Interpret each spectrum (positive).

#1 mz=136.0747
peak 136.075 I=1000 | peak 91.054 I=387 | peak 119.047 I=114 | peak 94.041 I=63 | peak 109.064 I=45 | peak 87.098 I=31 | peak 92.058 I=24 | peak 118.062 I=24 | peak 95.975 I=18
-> Composition C8H10NO+; not identified further. May be an in-source fragment. RT = 0.6 min.
Assigned peaks: 91.054 = C7H7+ | 94.041 = C6H6O+• | 109.064 = C7H9O+ | 136.075 = C8H10NO+ (precursor)

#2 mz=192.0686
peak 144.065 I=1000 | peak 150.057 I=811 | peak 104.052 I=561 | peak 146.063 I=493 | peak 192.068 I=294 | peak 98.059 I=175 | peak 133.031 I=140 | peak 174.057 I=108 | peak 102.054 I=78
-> Level 2: N-acetyl-dl-methionine | C7H13NO3S | [M+H]+ | CSCCC(NC(C)=O)C(=O)O Ambiguous: CCCC(=O)NC(CS)C(=O)O fits too. RT = 2.2 min.
Assigned peaks: 98.059 = C5H8NO+ | 102.054 = C4H8NO2+ | 104.052 = C4H10NS+ | 133.031 = C5H9O2S+ | 144.065 = C6H10NO3+ | 146.063 = C6H12NOS+ | 150.057 = C5H12NO2S+ | 174.057 = C7H12NO2S+ | 192.068 = C7H14NO3S+ (precursor)

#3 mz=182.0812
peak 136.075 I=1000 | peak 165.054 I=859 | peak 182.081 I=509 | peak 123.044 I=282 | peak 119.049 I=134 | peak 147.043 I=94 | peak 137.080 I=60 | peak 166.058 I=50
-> [M+H]+ of Tyrosine (C9H11NO3); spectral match. NC(Cc1ccc(O)cc1)C(=O)O No standard was run, so an isomer is possible. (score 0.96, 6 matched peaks). RT = 0.6 min.
Assigned peaks: 119.049 = C8H7O+ | 123.044 = C7H7O2+ | 136.075 = C8H10NO+ | 147.043 = C9H7O2+ | 165.054 = C9H9O3+ | 182.081 = C9H12NO3+ (precursor)

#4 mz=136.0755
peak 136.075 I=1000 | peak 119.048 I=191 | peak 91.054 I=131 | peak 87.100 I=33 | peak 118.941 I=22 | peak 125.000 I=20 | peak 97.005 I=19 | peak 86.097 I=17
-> Composition C8H10NO+; not identified further. May be an in-source fragment. RT = 0.6 min.
Assigned peaks: 91.054 = C7H7+ | 119.048 = C8H7O+ | 136.075 = C8H10NO+ (precursor)

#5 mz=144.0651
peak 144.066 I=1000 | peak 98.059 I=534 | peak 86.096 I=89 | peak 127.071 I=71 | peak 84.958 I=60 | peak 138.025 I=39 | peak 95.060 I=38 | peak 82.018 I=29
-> Composition C6H10NO3+; not identified further. May be an in-source fragment. RT = 2.2 min.
Assigned peaks: 98.059 = C5H8NO+ | 144.066 = C6H10NO3+ (precursor)

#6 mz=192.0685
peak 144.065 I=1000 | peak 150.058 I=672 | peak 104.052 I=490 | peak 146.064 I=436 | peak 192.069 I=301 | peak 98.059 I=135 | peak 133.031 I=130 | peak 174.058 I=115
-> Neutral formula C7H13NO3S ([M+H]+); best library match N-acetyl-dl-methionine, SMILES CSCCC(NC(C)=O)C(=O)O. RT = 2.2 min.
Assigned peaks: 98.059 = C5H8NO+ | 104.052 = C4H10NS+ | 133.031 = C5H9O2S+ (*C(CCSC)C(=O)O) | 144.065 = C6H10NO3+ | 146.064 = C6H12NOS+ | 150.058 = C5H12NO2S+ | 174.058 = C7H12NO2S+ | 192.069 = C7H14NO3S+ (precursor)

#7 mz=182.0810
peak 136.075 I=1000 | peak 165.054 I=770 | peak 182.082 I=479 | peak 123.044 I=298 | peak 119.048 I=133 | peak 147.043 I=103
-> [M+H]+, C9H11NO3, NC(Cc1ccc(O)cc1)C(=O)O, Tyrosine [level 2]. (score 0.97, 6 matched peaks). RT = 0.5 min.
Assigned peaks: 123.044 = C7H7O2+ | 136.075 = C8H10NO+ | 147.043 = C9H7O2+ | 165.054 = C9H9O3+ | 182.082 = C9H12NO3+ (precursor)

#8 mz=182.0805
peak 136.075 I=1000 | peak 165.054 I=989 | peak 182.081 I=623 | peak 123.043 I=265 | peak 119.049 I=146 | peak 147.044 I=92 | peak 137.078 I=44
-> Level 2: Tyrosine | C9H11NO3 | [M+H]+ | NC(Cc1ccc(O)cc1)C(=O)O. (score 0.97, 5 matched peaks). RT = 0.6 min.
Assigned peaks: 119.049 = C8H7O+ | 123.043 = C7H7O2+ | 136.075 = C8H10NO+ | 147.044 = C9H7O2+ | 165.054 = C9H9O3+ | 182.081 = C9H12NO3+ (precursor)

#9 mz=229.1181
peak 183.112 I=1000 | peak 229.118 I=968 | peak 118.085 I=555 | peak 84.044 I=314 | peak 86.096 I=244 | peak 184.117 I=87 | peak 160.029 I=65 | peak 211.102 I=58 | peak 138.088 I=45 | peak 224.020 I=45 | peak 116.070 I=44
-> Formula C10H16N2O4, ion [M+H]+. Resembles Pyroglutamylvaline (CC(C)C(NC(=O)C1CCC(=O)N1)C(=O)O) but not peak for peak; possibly an isomer. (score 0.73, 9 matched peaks). RT = 2.2 min.
Assigned peaks: 84.044 = C4H6NO+ | 86.096 = C5H12N+ | 116.070 = C5H10NO2+ | 118.085 = C5H12NO2+ | 183.112 = C9H15N2O2+ | 229.118 = C10H17N2O4+ (precursor)

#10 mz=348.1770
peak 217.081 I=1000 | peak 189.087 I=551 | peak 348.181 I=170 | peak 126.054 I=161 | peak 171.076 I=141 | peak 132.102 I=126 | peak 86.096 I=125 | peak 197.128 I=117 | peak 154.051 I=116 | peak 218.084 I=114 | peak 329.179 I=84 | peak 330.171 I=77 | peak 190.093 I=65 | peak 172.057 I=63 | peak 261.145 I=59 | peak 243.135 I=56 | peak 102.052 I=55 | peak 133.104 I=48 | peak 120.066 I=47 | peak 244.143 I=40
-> C14H26N3O7+; most likely C14H25N3O7 as [M+H]+. No structure assigned. RT = 2.2 min.
Assigned peaks: 86.096 = C5H12N+ | 120.066 = C4H10NO3+ | 126.054 = C6H8NO2+ | 132.102 = C6H14NO2+ | 154.051 = C10H6N2+• | 171.076 = C7H11N2O3+ | 189.087 = C7H13N2O4+ | 197.128 = C10H17N2O2+ | 217.081 = C8H13N2O5+ | 261.145 = C11H21N2O5+

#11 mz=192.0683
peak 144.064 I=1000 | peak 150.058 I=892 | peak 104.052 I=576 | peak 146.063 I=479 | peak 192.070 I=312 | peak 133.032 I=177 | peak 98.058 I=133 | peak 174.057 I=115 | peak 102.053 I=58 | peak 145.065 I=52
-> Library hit: N-acetyl-dl-methionine; C7H13NO3S; [M+H]+; CSCCC(NC(C)=O)C(=O)O. Alternative with the same formula: CCCC(=O)NC(CS)C(=O)O. RT = 2.2 min.
Assigned peaks: 104.052 = C4H10NS+ | 133.032 = C5H9O2S+ | 144.064 = C6H10NO3+ | 146.063 = C6H12NOS+ | 150.058 = C5H12NO2S+ | 174.057 = C7H12NO2S+ | 192.070 = C7H14NO3S+ (precursor)

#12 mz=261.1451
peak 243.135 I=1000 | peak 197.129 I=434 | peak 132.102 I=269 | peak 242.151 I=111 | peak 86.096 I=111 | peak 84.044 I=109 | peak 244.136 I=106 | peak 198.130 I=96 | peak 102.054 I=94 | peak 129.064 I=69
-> C11H21N2O5+; most likely C11H20N2O5 as [M+H]+. No structure assigned. Class: Carboxylic acids and derivatives. RT = 1.7 min.
Possible structures for C11H20N2O5 [M+H]+ (probability): Glu-Leu, CC(C)CC(NC(=O)C(N)CCC(=O)O)C(=O)O: 18% | glutamylisoleucine, CCC(C)C(NC(=O)C(N)CCC(=O)O)C(=O)O: 5% | not listed: 77%
Assigned peaks: 84.044 = C4H6NO+ | 86.096 = C5H12N+ | 102.054 = C4H8NO2+ | 129.064 = C5H9N2O2+ | 132.102 = C6H14NO2+ | 197.129 = C10H17N2O2+ | 243.135 = C11H19N2O4+

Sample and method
Sample origin: Homo sapiens
Acquired on: maXis impact HD
Extract: 90% ethanol-water
Material: stool (fecal swab)
Method: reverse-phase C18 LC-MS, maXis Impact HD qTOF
Project: American Gut Phase 1 - Metabolomics
